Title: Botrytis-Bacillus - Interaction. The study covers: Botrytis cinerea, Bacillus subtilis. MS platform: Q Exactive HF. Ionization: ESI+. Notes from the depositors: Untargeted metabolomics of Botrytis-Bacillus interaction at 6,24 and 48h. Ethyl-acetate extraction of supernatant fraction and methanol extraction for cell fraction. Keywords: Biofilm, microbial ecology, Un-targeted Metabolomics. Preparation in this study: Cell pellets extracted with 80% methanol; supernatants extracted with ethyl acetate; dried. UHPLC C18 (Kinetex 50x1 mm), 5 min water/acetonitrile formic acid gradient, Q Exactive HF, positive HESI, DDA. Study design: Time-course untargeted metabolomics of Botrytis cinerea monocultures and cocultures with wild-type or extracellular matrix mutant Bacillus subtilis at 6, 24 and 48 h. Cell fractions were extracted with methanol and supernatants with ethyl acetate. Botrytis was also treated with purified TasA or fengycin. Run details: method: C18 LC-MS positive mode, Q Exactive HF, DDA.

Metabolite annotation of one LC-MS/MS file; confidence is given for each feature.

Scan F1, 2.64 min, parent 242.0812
242.081,"65.2" <precursor>;
224.257,"16.5";
214.123,"17.5";
214.086,"28.9" <C13H12NO2+ (CO lost)>;
200.071,"96.5" <C12H10NO2+ (C2H2O lost)>;
186.091,"17.9" <C12H12NO+ (C2O2 lost)>;
179.085,"16.4";
172.076,"100.0" <C11H10NO+ (C3H2O2 lost)>;
171.068,"20.7" <C11H9NO+•>;
158.060,"47.9" <C10H8NO+ (C4H4O2 lost)>
Annotation: Likely formula C14H11NO3 ([M+H]+, ion C14H12NO3+). (p = 0.82)

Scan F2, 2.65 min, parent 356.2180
224.263,"7.9";
197.128,"32.1" <C10H17N2O2+>;
132.102,"44.8" <C6H14NO2+>;
129.066,"16.1" <C5H9N2O2+>;
91.058,"5.3";
86.097,"100.0" <C5H12N+>;
84.045,"15.7" <C4H6NO+>;
69.070,"4.9" <C5H9+>
Annotation: The ion is C17H30N3O5+. (p = 1.00)

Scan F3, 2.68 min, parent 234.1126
234.112,"8.9" <precursor>;
216.102,"9.0" <C13H14NO2+ (H2O lost)>;
206.081,"11.0" <C11H12NO3+ (C2H4 lost)>;
121.065,"100.0" <C8H9O+>
Annotation: The ion is C13H16NO3+. (p = 1.00)

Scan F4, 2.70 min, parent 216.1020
216.102,"100.0" <precursor>;
198.091,"6.0";
188.107,"8.7" <C12H14NO+ (CO lost)>;
188.071,"4.3" <C11H10NO2+ (C2H4 lost)>;
174.091,"22.7" <C11H12NO+ (C2H2O lost)>;
146.097,"32.3" <C10H12N+ (C3H2O2 lost)>;
146.060,"6.8" <C9H8NO+ (C4H6O lost)>;
118.065,"6.1" <C8H8N+ (C5H6O2 lost)>;
91.055,"6.2" <C7H7+>;
86.060,"8.1" <C4H8NO+>
Annotation: The ion is C13H14NO2+. (p = 1.00)

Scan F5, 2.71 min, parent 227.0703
227.070,"7.8" <precursor>;
199.075,"48.6" <C13H11O2+ (CO lost)>;
181.063,"4.1";
171.080,"18.0" <C12H11O+ (C2O2 lost)>;
157.065,"4.7" <C11H9O+ (C3H2O2 lost)>;
153.070,"8.7" <C12H9+ (C2H2O3 lost)>;
143.086,"4.4" <C11H11+ (C3O3 lost)>;
128.062,"5.5";
81.034,"100.0" <C5H5O+>
Annotation: The ion is C14H11O3+. (p = 1.00)

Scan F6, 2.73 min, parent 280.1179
280.116,"14.3" <precursor>;
262.107,"4.8";
234.113,"4.9" <C13H16NO3+ (CH2O2 lost)>;
216.102,"46.7";
166.086,"14.8" <C9H12NO2+>;
131.050,"5.7" <C9H7O+>;
120.081,"100.0" <C8H10N+>;
115.039,"11.2" <C5H7O3+>;
103.054,"4.1" <C8H7+>;
87.045,"6.1"
Annotation: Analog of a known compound (CCC(=O)NC(Cc1ccccc1)C(=O)O); mass difference +58.0055, +C2H2O2. Formula C14H17NO5, [M+H]+. Treat the relationship as a lead only.

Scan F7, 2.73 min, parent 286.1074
268.120,"5.2";
258.112,"28.2" <C15H16NO3+ (CO lost)>;
226.086,"32.3" <C14H12NO2+ (C2H4O2 lost)>;
198.091,"100.0" <C13H12NO+ (C3H4O3 lost)>;
181.065,"16.0" <C13H9O+>;
130.065,"44.3" <C9H8N+>
Annotation: The ion is C16H16NO4+. (p = 1.00)

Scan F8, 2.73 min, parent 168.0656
168.065,"100.0" <precursor>;
150.055,"32.7" <C8H8NO2+ (H2O lost)>;
139.982,"3.0";
126.055,"7.9" <C6H8NO2+ (C2H2O lost)>;
122.097,"19.7";
122.060,"6.7" <C7H8NO+ (CH2O2 lost)>;
116.966,"4.0";
81.034,"4.1" <C5H5O+ (C3H5NO2 lost)>;
80.050,"2.4" <C5H6N+ (C3H4O3 lost)>;
68.050,"1.9" <C4H6N+>
Annotation: Likely formula C8H9NO3 ([M+H]+, ion C8H10NO3+). (p = 0.98)

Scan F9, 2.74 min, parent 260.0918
260.092,"100.0" <precursor>;
242.080,"18.8";
232.096,"24.9" <C13H14NO3+ (CO lost)>;
214.086,"46.3" <C13H12NO2+ (CH2O2 lost)>;
186.092,"31.7" <C12H12NO+ (C2H2O3 lost)>;
165.056,"17.3" <C9H9O3+ (C5H5NO lost)>;
147.044,"21.6" <C9H7O2+>;
123.044,"28.1" <C7H7O2+>;
121.065,"32.8" <C8H9O+>;
68.050,"14.3" <C4H6N+>
Annotation: Likely formula C14H13NO4 ([M+H]+, ion C14H14NO4+). (p = 0.93).
Possible structures for C14H13NO4 [M+H]+ (probability): 0.19 O=Cc1cccn1C(Cc1ccc(O)cc1)C(=O)O (in silico); 0.81 other

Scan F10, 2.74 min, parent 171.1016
125.096,"12.8" <C8H13O+ (CH2O2 lost)>;
107.086,"12.9" <C8H11+ (CH2O2 + H2O lost)>;
97.102,"58.3" <C7H13+ (C2H2O3 lost)>;
89.071,"25.3";
83.086,"57.5" <C6H11+ (C3H4O3 lost)>;
81.070,"14.4" <C6H9+ (C3H6O3 lost)>;
79.055,"13.3" <C6H7+ (C3H8O3 lost)>;
72.045,"25.3";
69.071,"12.0" <C5H9+>;
55.055,"100.0" <C4H7+>
Annotation: The ion is C9H15O3+. (p = 1.00)

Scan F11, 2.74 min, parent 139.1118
139.112,"56.9" <precursor>;
121.101,"40.5" <C9H13+ (H2O lost)>;
97.065,"25.3" <C6H9O+ (C3H6 lost)>;
95.086,"59.9" <C7H11+ (C2H4O lost)>;
93.070,"65.1" <C7H9+ (C2H6O lost)>;
81.070,"56.1" <C6H9+ (C3H6O lost)>;
79.055,"26.2" <C6H7+ (C3H8O lost)>;
69.071,"100.0" <C5H9+ (C4H6O lost)>;
67.055,"27.6" <C5H7+ (C4H8O lost)>;
55.055,"38.6" <C4H7+ (C5H8O lost)>
Annotation: The ion is C9H15O+. (p = 1.00)

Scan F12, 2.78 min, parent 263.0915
215.070,"100.0" <C13H11O3+ (CH4O2 lost)>;
187.076,"16.5" <C12H11O2+ (C2H4O3 lost)>;
181.065,"12.6" <C13H9O+ (CH6O4 lost)>;
171.080,"18.9" <C12H11O+ (C2H4O4 lost)>;
169.065,"28.7" <C12H9O+ (C2H6O4 lost)>;
153.070,"13.2" <C12H9+>;
147.044,"20.1" <C9H7O2+>;
141.070,"19.9" <C11H9+>;
119.049,"21.1" <C8H7O+>;
81.034,"30.6" <C5H5O+>
Annotation: Likely formula C14H14O5 ([M+H]+, ion C14H15O5+). (p = 0.91)

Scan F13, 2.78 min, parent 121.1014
121.101,"42.8" <precursor>;
116.966,"5.6";
105.070,"10.3" <C8H9+ (CH4 lost)>;
95.050,"6.5";
93.070,"100.0" <C7H9+ (C2H4 lost)>;
91.055,"14.6" <C7H7+ (C2H6 lost)>;
79.055,"64.9" <C6H7+ (C3H6 lost)>;
67.055,"21.6" <C5H7+ (C4H6 lost)>;
55.055,"12.4" <C4H7+ (C5H6 lost)>
Annotation: The ion is C9H13+. May be an in-source fragment. (p = 1.00)

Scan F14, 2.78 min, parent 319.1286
273.124,"35.1" <C15H17N2O3+ (CH2O2 lost)>;
268.095,"4.6";
255.114,"6.0" <C15H15N2O2+ (CH2O2 + H2O lost)>;
224.266,"9.7";
154.050,"52.4" <C7H8NO3+>;
144.065,"47.4" <C6H10NO3+>;
126.055,"76.0" <C6H8NO2+>;
120.081,"100.0" <C8H10N+>;
98.061,"26.9" <C5H8NO+>;
55.055,"10.7" <C4H7+>
Annotation: Likely formula C16H18N2O5 ([M+H]+, ion C16H19N2O5+). Class: Carboxylic acids and derivatives. (p = 0.98)

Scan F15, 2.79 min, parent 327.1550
327.156,"31.0" <precursor>;
299.104,"19.3";
281.150,"14.8" <C14H21N2O4+ (CH2O2 lost)>;
219.975,"23.3";
170.081,"8.9" <C8H12NO3+>;
168.066,"100.0" <C8H10NO3+>;
140.071,"37.0" <C7H10NO2+>;
125.047,"6.1";
112.076,"9.1" <C6H10NO+>;
86.097,"14.4" <C5H12N+>
Annotation: Likely formula C15H22N2O6 ([M+H]+, ion C15H23N2O6+). Class: Carboxylic acids and derivatives. (p = 0.96)

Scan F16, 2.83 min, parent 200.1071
200.107,"100.0" <precursor>;
194.943,"13.3";
172.076,"5.7" <C11H10NO+ (C2H4 lost)>;
133.065,"6.4" <C9H9O+ (C4H5N lost)>;
121.065,"61.8" <C8H9O+ (C5H5N lost)>;
107.050,"13.2" <C7H7O+ (C6H7N lost)>;
94.065,"7.6" <C6H8N+>;
91.055,"4.0" <C7H7+>;
80.050,"22.3" <C5H6N+>;
74.097,"10.9"
Annotation: The ion is C13H14NO+. (p = 0.98)

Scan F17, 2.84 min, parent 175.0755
175.076,"11.0" <precursor>;
157.065,"37.6" <C11H9O+ (H2O lost)>;
147.082,"10.0" <C10H11O+ (CO lost)>;
145.065,"13.1" <C10H9O+ (CH2O lost)>;
133.065,"7.2" <C9H9O+ (C2H2O lost)>;
129.070,"57.9" <C10H9+ (CH2O2 lost)>;
119.049,"4.9" <C8H7O+ (C3H4O lost)>;
107.049,"4.7" <C7H7O+ (C4H4O lost)>;
91.055,"100.0" <C7H7+ (C4H4O2 lost)>;
55.018,"5.8" <C3H3O+>
Annotation: Likely formula C11H10O2 ([M+H]+, ion C11H11O2+). (p = 0.80)

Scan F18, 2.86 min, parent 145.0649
145.065,"27.3" <precursor>;
127.039,"13.0";
121.966,"6.9";
117.070,"100.0" <C9H9+ (CO lost)>;
115.055,"39.7" <C9H7+ (CH2O lost)>;
99.044,"71.9";
91.055,"13.6" <C7H7+ (C3H2O lost)>;
81.034,"7.1" <C5H5O+ (C5H4 lost)>;
71.050,"31.2";
53.039,"5.3" <C4H5+ (C6H4O lost)>
Annotation: The ion is C10H9O+. (p = 1.00)

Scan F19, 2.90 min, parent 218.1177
218.117,"7.2" <precursor>;
200.107,"38.9" <C13H14NO+ (H2O lost)>;
188.107,"20.3" <C12H14NO+ (CH2O lost)>;
121.065,"100.0" <C8H9O+ (C5H7NO lost)>;
105.070,"22.1" <C8H9+>;
80.050,"12.1" <C5H6N+>
Annotation: Likely formula C13H15NO2 ([M+H]+, ion C13H16NO2+). (p = 0.87).
Possible structures for C13H15NO2 [M+H]+ (probability): 0.14 OCc1cccn1CCc1ccc(O)cc1 (in silico); 0.05 [4-[[3-(hydroxymethyl)pyrrol-1-yl]methyl]phenyl]methanol, OCc1ccc(Cn2ccc(CO)c2)cc1; 0.81 other

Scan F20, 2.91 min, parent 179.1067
179.106,"16.1" <precursor>;
161.096,"6.0" <C11H13O+ (H2O lost)>;
133.101,"9.5" <C10H13+ (CH2O2 lost)>;
123.044,"14.1" <C7H7O2+ (C4H8 lost)>;
111.044,"100.0" <C6H7O2+ (C5H8 lost)>;
105.070,"5.6" <C8H9+ (C3H6O2 lost)>;
91.055,"4.5" <C7H7+ (C4H8O2 lost)>;
81.070,"9.9" <C6H9+ (C5H6O2 lost)>;
67.055,"5.0" <C5H7+>;
59.050,"7.3" <C3H7O+>
Annotation: The ion is C11H15O2+. (p = 1.00)

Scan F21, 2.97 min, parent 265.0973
265.097,"100.0" <precursor>;
247.086,"11.9" <C16H11N2O+ (H2O lost)>;
235.086,"2.8" <C15H11N2O+ (CH2O lost)>;
219.114,"4.9";
207.091,"4.0" <C14H11N2+ (C2H2O2 lost)>;
206.084,"17.7" <C14H10N2+•>;
163.075,"2.5";
163.050,"8.5" <C8H7N2O2+>;
130.065,"16.8" <C9H8N+>;
81.034,"4.9" <C5H5O+>
Annotation: The ion is C16H13N2O2+. (p = 1.00)

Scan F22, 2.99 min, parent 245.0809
245.078,"9.6";
199.075,"100.0" <C13H11O2+ (CH2O2 lost)>;
171.080,"46.3" <C12H11O+ (C2H2O3 lost)>;
155.086,"49.6" <C12H11+ (C2H2O4 lost)>;
153.070,"16.5" <C12H9+ (C2H4O4 lost)>;
143.086,"52.3" <C11H11+>;
128.062,"25.8" <C10H8+•>;
120.081,"10.1";
81.034,"55.6" <C5H5O+>;
70.066,"11.7"
Annotation: Ion C14H13O4+; neutral C14H12O4, RDBE 9; structure open.

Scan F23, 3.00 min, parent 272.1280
272.128,"100.0" <precursor>;
254.117,"24.4";
244.096,"9.2";
226.085,"13.1";
198.090,"8.5";
135.081,"22.5" <C9H11O+>;
133.065,"19.5" <C9H9O+>;
124.076,"29.1" <C7H10NO+>;
117.070,"25.2" <C9H9+>;
95.050,"28.2" <C6H7O+>
Annotation: The ion is C16H18NO3+. (p = 0.99)

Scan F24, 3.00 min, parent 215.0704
215.068,"45.6" <precursor>;
187.075,"18.8" <C12H11O2+ (CO lost)>;
169.064,"62.6" <C12H9O+ (CH2O2 lost)>;
159.080,"11.0";
147.044,"14.0" <C9H7O2+ (C4H4O lost)>;
141.070,"100.0" <C11H9+ (C2H2O3 lost)>;
137.071,"19.7";
119.049,"25.5" <C8H7O+ (C5H4O2 lost)>;
91.054,"10.8" <C7H7+>;
74.097,"31.2"
Annotation: The ion is C13H11O3+. (p = 1.00)

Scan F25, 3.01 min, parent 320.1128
320.113,"100.0" <precursor>;
302.102,"39.5" <C16H16NO5+ (H2O lost)>;
274.107,"16.3" <C15H16NO4+ (CH2O2 lost)>;
260.092,"74.1" <C14H14NO4+ (C2H4O2 lost)>;
232.096,"5.3" <C13H14NO3+ (C3H4O3 lost)>;
232.061,"13.0" <C12H10NO4+ (C4H8O2 lost)>;
206.081,"69.6" <C11H12NO3+>;
204.101,"4.9";
204.066,"27.4" <C11H10NO3+>;
87.044,"7.9" <C4H7O2+>
Annotation: Likely formula C16H17NO6 ([M+H]+, ion C16H18NO6+). (p = 0.99)

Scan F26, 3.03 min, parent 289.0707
289.069,"16.0" <precursor>;
271.060,"100.0" <C15H11O5+ (H2O lost)>;
271.027,"4.6";
243.065,"15.9" <C14H11O4+ (CH2O2 lost)>;
227.069,"5.0";
224.274,"7.1";
215.070,"17.8" <C13H11O3+ (C2H2O3 lost)>;
173.059,"4.9" <C11H9O2+>;
145.065,"5.0" <C10H9O+>;
117.070,"5.0" <C9H9+>
Annotation: Likely formula C15H12O6 ([M+H]+, ion C15H13O6+). (p = 0.93)

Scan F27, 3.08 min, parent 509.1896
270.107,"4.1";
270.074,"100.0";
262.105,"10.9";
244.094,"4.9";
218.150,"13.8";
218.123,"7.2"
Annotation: No confident match or formula.

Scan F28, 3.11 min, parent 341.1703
341.170,"50.5" <precursor>;
235.126,"28.2";
234.124,"16.5";
182.081,"100.0" <C9H12NO3+>;
166.086,"40.4" <C9H12NO2+>;
164.070,"16.6" <C9H10NO2+>;
154.086,"20.3" <C8H12NO2+>;
140.070,"22.6" <C7H10NO2+>;
126.055,"14.5" <C6H8NO2+>;
86.097,"31.0" <C5H12N+>
Annotation: The ion is C16H25N2O6+. (p = 0.99)

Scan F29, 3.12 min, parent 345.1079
327.097,"100.0" <C17H15N2O5+ (H2O lost)>;
309.087,"77.0" <C17H13N2O4+ (2 H2O lost)>;
299.103,"34.0" <C16H15N2O4+ (CH2O2 lost)>;
291.075,"17.4";
281.093,"12.6" <C16H13N2O3+ (CH2O2 + H2O lost)>;
263.081,"10.8";
255.076,"11.5" <C14H11N2O3+ (C3H6O3 lost)>;
251.081,"8.2" <C15H11N2O2+ (C2H6O4 lost)>;
227.081,"7.8" <C13H11N2O2+>;
219.191,"16.6"
Annotation: Likely formula C17H16N2O6 ([M+H]+, ion C17H17N2O6+). (p = 0.80).
Possible structures for C17H16N2O6 [M+H]+ (probability): 0.11 O=C(O)c1cc2c([nH]c3ccccc32)c(C(=O)CC(O)C(O)CO)n1 (in silico); 0.03 O=Cc1cc2c([nH]c3ccccc32)c(C(=O)C(O)C(O)C(O)CO)n1 (in silico); 0.86 other

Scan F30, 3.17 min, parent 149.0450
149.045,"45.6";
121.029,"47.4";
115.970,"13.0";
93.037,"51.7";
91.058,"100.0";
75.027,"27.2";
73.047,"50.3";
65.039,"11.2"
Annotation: Unassigned.

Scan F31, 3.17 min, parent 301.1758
224.263,"5.0";
142.086,"30.1" <C7H12NO2+>;
132.102,"31.8" <C6H14NO2+>;
86.097,"100.0" <C5H12N+>;
72.081,"40.7" <C4H10N+>
Annotation: Likely formula C14H24N2O5 ([M+H]+, ion C14H25N2O5+). (p = 0.98).
Possible structures for C14H24N2O5 [M+H]+ (probability): 0.08 CC(=O)C(=O)NC(C(=O)NC(CC(C)C)C(=O)O)C(C)C (in silico); 0.04 CC(C)CC(NC(=O)C(CC(C)C)NC(=O)C=O)C(=O)O; 0.88 other

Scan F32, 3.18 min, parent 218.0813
218.081,"100.0" <precursor>;
200.071,"61.6" <C12H10NO2+ (H2O lost)>;
194.943,"3.3";
188.071,"10.5" <C11H10NO2+ (CH2O lost)>;
172.075,"4.3";
120.081,"5.8" <C8H10N+ (C4H2O3 lost)>;
91.055,"2.6" <C7H7+>
Annotation: Likely formula C12H11NO3 ([M+H]+, ion C12H12NO3+). (p = 0.89)

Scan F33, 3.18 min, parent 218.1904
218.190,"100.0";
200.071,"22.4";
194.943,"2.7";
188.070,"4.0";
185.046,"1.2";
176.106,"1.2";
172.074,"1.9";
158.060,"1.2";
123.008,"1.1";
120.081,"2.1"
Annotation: No confident match or formula.

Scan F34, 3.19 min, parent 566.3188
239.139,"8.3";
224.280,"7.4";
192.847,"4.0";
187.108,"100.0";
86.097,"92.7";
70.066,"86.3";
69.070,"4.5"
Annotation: No confident match or formula.

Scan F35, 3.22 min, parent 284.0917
266.080,"35.5";
238.086,"100.0" <C15H12NO2+ (CH2O2 lost)>;
217.809,"72.9";
210.091,"35.5" <C14H12NO+ (C2H2O3 lost)>;
200.069,"18.0";
182.097,"28.6" <C13H12N+>;
172.075,"76.7" <C11H10NO+>;
139.039,"38.4" <C7H7O3+>;
127.039,"23.1" <C6H7O3+>;
111.044,"32.4" <C6H7O2+>
Annotation: Likely formula C16H13NO4 ([M+H]+, ion C16H14NO4+). (p = 0.93)

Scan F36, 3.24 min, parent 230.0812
212.070,"28.1" <C13H10NO2+ (H2O lost)>;
184.076,"54.6" <C12H10NO+ (CH2O2 lost)>;
156.081,"100.0" <C11H10N+ (C2H2O3 lost)>;
129.070,"10.5" <C10H9+>
Annotation: Level 4: C13H11NO3 | [M+H]+.

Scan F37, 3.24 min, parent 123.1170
123.117,"17.5" <precursor>;
95.086,"8.0" <C7H11+ (C2H4 lost)>;
95.050,"6.5";
81.070,"100.0" <C6H9+ (C3H6 lost)>;
79.055,"9.2" <C6H7+ (C3H8 lost)>;
67.055,"16.7" <C5H7+ (C4H8 lost)>
Annotation: The ion is C9H15+. (p = 1.00)

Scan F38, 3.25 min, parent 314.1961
254.139,"12.2" <C13H20NO4+ (C3H8O lost)>;
210.112,"23.5" <C11H16NO3+>;
206.154,"9.8" <C13H20NO+>;
194.117,"15.0" <C11H16NO2+>;
192.102,"15.8";
176.107,"13.2";
164.107,"29.3" <C10H14NO+>;
150.091,"9.5" <C9H12NO+>;
138.091,"100.0" <C8H12NO+>;
69.071,"17.3" <C5H9+>
Annotation: Likely formula C16H27NO5 ([M+H]+, ion C16H28NO5+). (p = 0.93)
